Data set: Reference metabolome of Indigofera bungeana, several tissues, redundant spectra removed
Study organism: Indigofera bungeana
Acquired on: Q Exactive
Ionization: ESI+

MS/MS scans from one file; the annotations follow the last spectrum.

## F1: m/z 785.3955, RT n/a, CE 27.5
61.0293 251 C2H5O2+
67.0550 262 C5H7+
79.0549 225 C6H7+
81.0706 247 C6H9+
85.0291 261 C4H5O2+
91.0396 137 C3H7O3+
91.0548 278 C7H7+
93.0704 204 C7H9+
95.0861 161 C7H11+
97.0289 184 C5H5O2+
105.0703 231 C8H9+
117.0701 180 C9H9+
129.0700 215 C10H9+
131.0856 283 C10H11+
143.0856 178 C11H11+
145.1013 123 C11H13+
155.0856 135 C12H11+
351.2314 299 C24H31O2+
369.2424 239 C24H33O3+
387.2522 124 C24H35O4+
443.2792 999 C27H39O5+
461.2897 537 C27H41O6+
## F2: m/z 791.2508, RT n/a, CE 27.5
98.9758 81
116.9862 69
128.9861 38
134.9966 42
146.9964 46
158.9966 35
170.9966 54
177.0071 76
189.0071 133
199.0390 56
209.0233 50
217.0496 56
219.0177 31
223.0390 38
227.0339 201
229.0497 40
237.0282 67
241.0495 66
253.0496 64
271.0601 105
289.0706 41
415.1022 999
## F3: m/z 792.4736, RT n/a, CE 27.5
55.0551 305 C4H7+
67.0550 999 C5H7+
79.0549 502 C6H7+
81.0341 757 C5H5O+
81.0705 717 C6H9+
83.0862 394 C6H11+
91.0548 539 C7H7+
93.0704 470 C7H9+
95.0496 405 C6H7O+
95.0860 358 C7H11+
105.0703 422 C8H9+
107.0859 324 C8H11+
109.1015 471 C8H13+
119.0858 391 C9H11+
193.1225 449 C12H17O2+
211.1328 694 C12H19O3+
267.1588 359 C15H23O4+
275.2004 309 C18H27O2+
285.1694 555 C15H25O5+
439.2687 713 C24H39O7+
479.3003 622 C27H43O7+
559.3631 440
## F4: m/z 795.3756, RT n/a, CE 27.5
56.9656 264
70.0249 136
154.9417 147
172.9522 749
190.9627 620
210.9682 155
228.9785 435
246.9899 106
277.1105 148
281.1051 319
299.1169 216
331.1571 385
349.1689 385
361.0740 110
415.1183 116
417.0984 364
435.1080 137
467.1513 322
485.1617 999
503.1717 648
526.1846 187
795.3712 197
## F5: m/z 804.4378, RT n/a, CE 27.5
67.0551 202 C5H7+
69.0707 57 C5H9+
79.0549 137 C6H7+
81.0341 61 C5H5O+
81.0706 168 C6H9+
91.0548 179 C7H7+
93.0705 152 C7H9+
95.0860 97 C7H11+
105.0703 181 C8H9+
107.0860 86 C8H11+
109.1016 58 C8H13+
117.0700 77 C9H9+
119.0858 135 C9H11+
121.1016 63 C9H13+
129.0701 70 C10H9+
131.0857 140 C10H11+
133.1013 77 C10H13+
143.0858 56 C11H11+
145.1013 86 C11H13+
371.2571 60 C24H35O3+
445.2951 999 C27H41O5+
463.3051 253 C27H43O6+
## F6: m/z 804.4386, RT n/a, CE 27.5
67.0551 208 C5H7+
69.0708 80 C5H9+
79.0550 174 C6H7+
81.0342 94 C5H5O+
81.0706 202 C6H9+
83.0862 65 C6H11+
91.0549 182 C7H7+
93.0704 203 C7H9+
95.0499 65 C6H7O+
95.0861 123 C7H11+
105.0703 203 C8H9+
107.0859 94 C8H11+
109.1016 73 C8H13+
117.0701 92 C9H9+
119.0857 142 C9H11+
121.1012 69 C9H13+
131.0857 153 C10H11+
133.1014 105 C10H13+
145.1013 99 C11H13+
267.1579 73
445.2953 999 C27H41O5+
463.3054 204 C27H43O6+
## F7: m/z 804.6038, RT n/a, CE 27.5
57.0708 326 C4H9+
69.0707 41 C5H9+
71.0863 301 C5H11+
73.0655 88 C4H9O+
83.0861 41 C6H11+
85.1018 182 C6H13+
87.0448 139 C4H7O2+
89.0603 999 C4H9O2+
97.1015 59 C7H13+
99.1173 36
107.0708 77 C4H11O3+
111.1171 26
117.0914 141 C6H13O2+
125.1328 29
130.0863 33
131.0704 37
133.0860 563 C6H13O3+
177.1122 211 C8H17O4+
197.2259 25
221.1396 26
285.2786 71 C18H37O2+
329.3051 29
## F8: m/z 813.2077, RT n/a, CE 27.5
57.0343 19
69.0343 68 C4H5O+
71.0499 11
81.0342 39
85.0290 76 C4H5O2+
87.0083 25
87.0446 11
97.0288 42 C5H5O2+
99.0447 16
105.0186 20
109.0288 41 C6H5O2+
115.0393 14
121.0289 16
127.0391 55 C6H7O3+
145.0495 22
153.0184 24
159.0289 22
231.0501 14
287.0549 999 C15H11O6+
288.0580 17
329.0644 14
433.1132 140 C21H21O10+
## F9: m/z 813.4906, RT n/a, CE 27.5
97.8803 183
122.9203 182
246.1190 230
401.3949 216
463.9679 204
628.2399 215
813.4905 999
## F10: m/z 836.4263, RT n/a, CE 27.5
61.0294 131 C2H5O2+
67.0551 241 C5H7+
79.0549 261 C6H7+
81.0342 922 C5H5O+
81.0705 256 C6H9+
83.0499 132 C5H7O+
83.0862 244 C6H11+
85.0291 276 C4H5O2+
91.0548 297 C7H7+
93.0704 166 C7H9+
95.0497 304 C6H7O+
105.0705 213 C8H9+
119.0859 163 C9H11+
131.0858 147 C10H11+
193.1224 345 C12H17O2+
211.1331 193 C12H19O3+
267.1591 999 C15H23O4+
285.1693 230 C15H25O5+
385.2383 143 C24H33O4+
433.2566 141
459.2740 739 C27H39O6+
477.2851 405 C27H41O7+
## F11: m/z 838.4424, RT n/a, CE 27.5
67.0551 426 C5H7+
69.0707 169 C5H9+
79.0549 305 C6H7+
81.0342 561 C5H5O+
81.0706 601 C6H9+
83.0862 268 C6H11+
85.0291 235 C4H5O2+
91.0548 321 C7H7+
93.0704 398 C7H9+
95.0496 267 C6H7O+
95.0861 166 C7H11+
105.0703 172 C8H9+
107.0859 218 C8H11+
121.1014 182 C9H13+
149.1325 207 C11H17+
193.1226 318 C12H17O2+
211.1328 420 C12H19O3+
267.1591 340 C15H23O4+
269.1748 636 C15H25O4+
285.1696 341 C15H25O5+
461.2900 790 C27H41O6+
479.3002 999 C27H43O7+
## F12: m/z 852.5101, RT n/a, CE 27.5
67.0551 458 C5H7+
69.0707 249 C5H9+
79.0550 303 C6H7+
81.0705 426 C6H9+
91.0548 419 C7H7+
93.0706 267 C7H9+
95.0496 122 C6H7O+
95.0860 201 C7H11+
105.0703 282 C8H9+
107.0860 165 C8H11+
109.1016 301 C8H13+
119.0860 121 C9H11+
133.1014 322 C10H13+
136.0620 268
151.1117 134 C10H15O+
223.1321 151 C13H19O3+
253.1434 621 C14H21O4+
273.1850 256 C18H25O2+
291.1951 999 C18H27O3+
365.2327 321 C21H33O5+
561.3423 157 C32H49O8+
655.4220 206 C39H59O8+
## F13: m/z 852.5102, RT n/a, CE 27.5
67.0551 193 C5H7+
69.0342 86 C4H5O+
69.0706 232 C5H9+
79.0549 188 C6H7+
81.0341 87 C5H5O+
81.0705 191 C6H9+
91.0547 169 C7H7+
93.0704 131 C7H9+
95.0861 89 C7H11+
97.0288 98 C5H5O2+
97.1016 123 C7H13+
105.0703 134 C8H9+
107.0859 125 C8H11+
109.1017 88 C8H13+
119.0859 109 C9H11+
125.0960 77 C8H13O+
131.0856 79 C10H11+
223.1330 149 C13H19O3+
273.1845 162 C18H25O2+
291.1953 999 C18H27O3+
365.2321 471 C21H33O5+
655.4203 433 C39H59O8+
## F14: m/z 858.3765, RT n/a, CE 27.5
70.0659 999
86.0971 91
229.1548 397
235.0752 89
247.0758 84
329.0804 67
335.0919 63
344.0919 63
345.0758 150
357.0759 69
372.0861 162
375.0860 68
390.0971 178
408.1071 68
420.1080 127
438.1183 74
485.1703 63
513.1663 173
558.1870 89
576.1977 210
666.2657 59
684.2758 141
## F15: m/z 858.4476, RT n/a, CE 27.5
61.0292 57 C2H5O2+
67.0550 180 C5H7+
69.0342 284 C4H5O+
71.0499 119 C4H7O+
81.0342 80 C5H5O+
85.0290 792 C4H5O2+
85.0654 93 C5H9O+
87.0447 68 C4H7O2+
91.0395 43 C3H7O3+
95.0496 483 C6H7O+
97.0289 212 C5H5O2+
97.0652 47 C6H9O+
109.0286 67 C6H5O2+
111.0444 37 C6H7O2+
113.0600 999 C6H9O2+
127.0391 196 C6H7O3+
145.0495 308 C6H9O4+
145.0858 196 C7H13O3+
163.0602 121 C6H11O5+
257.1011 55 C12H17O6+
325.1127 67 C12H21O10+
373.2372 358 C23H33O4+
## F16: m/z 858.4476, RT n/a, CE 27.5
67.0550 142 C5H7+
69.0343 196 C4H5O+
71.0499 80 C4H7O+
81.0342 41 C5H5O+
85.0290 462 C4H5O2+
85.0655 75 C5H9O+
95.0497 344 C6H7O+
97.0289 140 C5H5O2+
97.0653 71
109.0287 42
113.0600 999 C6H9O2+
125.0600 48 C7H9O2+
127.0391 120 C6H7O3+
145.0496 187 C6H9O4+
145.0860 173 C7H13O3+
153.0546 53 C8H9O3+
163.0601 92 C6H11O5+
325.1125 49 C12H21O10+
337.2164 73 C23H29O2+
355.2269 166 C23H31O3+
373.2373 678 C23H33O4+
517.3165 91 C30H45O7+
## F17: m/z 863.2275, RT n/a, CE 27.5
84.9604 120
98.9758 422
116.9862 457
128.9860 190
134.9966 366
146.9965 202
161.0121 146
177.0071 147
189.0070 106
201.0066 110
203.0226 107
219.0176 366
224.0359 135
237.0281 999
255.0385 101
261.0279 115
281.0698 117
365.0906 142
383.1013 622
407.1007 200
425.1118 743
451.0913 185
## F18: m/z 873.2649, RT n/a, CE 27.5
69.0343 37
71.0499 55 C4H7O+
83.0498 13
85.0290 99 C4H5O2+
87.0447 12
97.0288 35
115.0391 25
121.0288 12
129.0548 23
133.0495 16
153.0184 19
287.0548 999 C15H11O6+
288.0584 33
329.0649 10
433.1130 186 C21H21O10+
## F19: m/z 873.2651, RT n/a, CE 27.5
69.0343 34
71.0499 73 C4H7O+
83.0498 12
85.0290 109 C4H5O2+
87.0446 14
97.0288 38
111.0442 10
115.0393 22
121.0286 16
129.0548 22
133.0496 13
147.0652 11
153.0180 20
165.0184 10
287.0547 999 C15H11O6+
288.0584 22
433.1130 133 C21H21O10+
## F20: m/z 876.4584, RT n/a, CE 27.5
67.0551 203 C5H7+
69.0343 311 C4H5O+
79.0549 142 C6H7+
85.0290 760 C4H5O2+
95.0496 474 C6H7O+
97.0289 255 C5H5O2+
105.0703 179 C8H9+
107.0859 478 C8H11+
113.0600 999 C6H9O2+
127.0391 170 C6H7O3+
131.0856 195 C10H11+
145.0496 285 C6H9O4+
145.0860 127 C7H13O3+
145.1012 317 C11H13+
173.0962 231
191.1064 146
253.1953 163
337.2163 231 C23H29O2+
355.2265 355 C23H31O3+
373.2372 867 C23H33O4+
391.2477 983 C23H35O5+
409.2582 225
## F21: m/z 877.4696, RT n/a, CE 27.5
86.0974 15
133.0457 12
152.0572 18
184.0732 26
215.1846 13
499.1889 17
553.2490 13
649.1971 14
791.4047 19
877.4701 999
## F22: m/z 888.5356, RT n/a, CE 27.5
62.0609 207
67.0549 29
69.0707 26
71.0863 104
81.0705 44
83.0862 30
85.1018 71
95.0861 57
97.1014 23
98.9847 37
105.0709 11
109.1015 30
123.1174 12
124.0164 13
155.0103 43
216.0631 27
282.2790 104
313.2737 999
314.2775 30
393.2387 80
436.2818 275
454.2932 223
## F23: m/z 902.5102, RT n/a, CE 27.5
67.0550 320 C5H7+
69.0707 99 C5H9+
79.0549 310 C6H7+
81.0705 365 C6H9+
83.0862 96 C6H11+
91.0547 132 C7H7+
93.0704 452 C7H9+
95.0860 447 C7H11+
105.0703 117 C8H9+
107.0860 279 C8H11+
109.1014 102 C8H13+
119.0857 124 C9H11+
121.1014 176 C9H13+
135.1168 397 C10H15+
145.1013 230 C11H13+
163.1117 515 C11H15O+
181.1224 83 C11H17O2+
227.1277 686 C12H19O4+
261.2214 97 C18H29O+
283.1539 999 C15H23O5+
335.2578 897 C21H35O3+
543.3679 967 C33H51O6+
## F24: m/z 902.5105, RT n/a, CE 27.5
67.0550 320 C5H7+
69.0707 77 C5H9+
79.0549 266 C6H7+
81.0705 324 C6H9+
83.0862 80 C6H11+
91.0548 130 C7H7+
93.0704 362 C7H9+
95.0860 346 C7H11+
105.0703 88 C8H9+
107.0859 262 C8H11+
109.1015 88 C8H13+
117.0702 72 C9H9+
119.0858 112 C9H11+
121.1015 165 C9H13+
135.1169 363 C10H15+
145.1012 189 C11H13+
163.1118 355 C11H15O+
227.1278 528 C12H19O4+
261.2215 83 C18H29O+
283.1539 553 C15H23O5+
335.2579 999 C21H35O3+
543.3680 993 C33H51O6+
## F25: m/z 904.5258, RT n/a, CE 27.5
67.0551 367 C5H7+
79.0549 299 C6H7+
81.0342 420 C5H5O+
81.0706 383 C6H9+
83.0862 197 C6H11+
85.0291 232 C4H5O2+
91.0548 287 C7H7+
93.0705 299 C7H9+
95.0497 226 C6H7O+
95.0861 268 C7H11+
105.0703 200 C8H9+
107.0860 169 C8H11+
119.0859 192 C9H11+
121.1014 158 C9H13+
147.1168 133 C11H15+
193.1224 323 C12H17O2+
211.1330 580 C12H19O3+
267.1595 160 C15H23O4+
285.1696 678 C15H25O5+
335.2582 607 C21H35O3+
527.3724 131 C33H51O5+
545.3839 999 C33H53O6+

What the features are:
F1 (785.3955): The ion is C39H61O16+. Estimated probability 0.99.
F2 (791.2508): No annotation.
F3 (792.4736): C39H70NO15+; most likely C39H66O15 as [M+NH4]+. No structure assigned. Estimated probability 0.94.
F4 (795.3756): Unassigned.
F5 (804.4378): C39H66NO16+; most likely C39H62O16 as [M+NH4]+. No structure assigned. Estimated probability 0.96.
F6 (804.4386): C39H66NO16+; most likely C39H62O16 as [M+NH4]+. No structure assigned.
F7 (804.6038): C40H86NO14+; most likely C40H82O14 as [M+NH4]+. No structure assigned. Estimated probability 0.90.
Candidates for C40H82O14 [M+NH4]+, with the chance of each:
CCCCCCCCCCCCCCOCCOCCOCCOCCOCCOCCOCCOCCOCCOCCOCCOCCOCCO 0.49
something else 0.51
F8 (813.2077): C35H41O22+; most likely C35H40O22 as [M+H]+. No structure assigned.
F9 (813.4906): Not annotated.
F10 (836.4263): C39H66NO18+; most likely C39H62O18 as [M+NH4]+. No structure assigned. Estimated probability 0.93.
F11 (838.4424): C39H68NO18+; most likely C39H64O18 as [M+NH4]+. No structure assigned.
F12 (852.5101): C45H74NO14+; most likely C45H70O14 as [M+NH4]+. No structure assigned.
F13 (852.5102): C45H74NO14+; most likely C45H70O14 as [M+NH4]+. No structure assigned. Estimated probability 0.92.
F14 (858.3765): Unknown.
F15 (858.4476): [M+NH4]+ of C42H64O17; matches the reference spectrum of COC1CC(OC2CCC3(C)C(CCC45CCC(C6=CC(=O)OC6)C(C)(CCC43)C5=O)C2)OC(C)C1OC1OC(COC2OC(CO)C(O)C(O)C2O)C(O)C(O)C1O. Isomers are not excluded.
F16 (858.4476): Level 2: C42H64O17 | [M+NH4]+ | COC1CC(OC2CCC3(C)C(CCC45CCC(C6=CC(=O)OC6)C(C)(CCC43)C5=O)C2)OC(C)C1OC1OC(COC2OC(CO)C(O)C(O)C2O)C(O)C(O)C1O Alternative with the same formula: COC1CC(OC2CCC3(C)C(=CCC4C3CCC3(C)C(C5=CC(=O)OC5)CCC43O)C2)OC(C)C1OC1OC(COC2OC(CO)C(O)C(O)C2O)C(O)C(O)C1O.
F17 (863.2275): Unknown.
F18 (873.2649): The ion is C38H49O23+.
F19 (873.2651): The ion is C38H49O23+. Class: Flavonoids. Estimated probability 1.00.
F20 (876.4584): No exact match. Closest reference: a known compound, COC1CC(OC2CCC3(C)C(CCC45CCC(C6=CC(=O)OC6)C(C)(CCC43)C5=O)C2)OC(C)C1OC1OC(COC2OC(CO)C(O)C(O)C2O)C(O)C(O)C1O ([M+NH4]+ 858.4482), shifted by +18.0106 (+H2O). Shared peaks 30, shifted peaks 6. That gives C42H70NO18+. The link is tentative.
F21 (877.4696): Unknown.
F22 (888.5356): Not annotated.
F23 (902.5102): C45H76NO17+; most likely C45H72O17 as [M+NH4]+. No structure assigned.
F24 (902.5105): C45H76NO17+; most likely C45H72O17 as [M+NH4]+. No structure assigned.
F25 (904.5258): C45H78NO17+; most likely C45H74O17 as [M+NH4]+. No structure assigned.
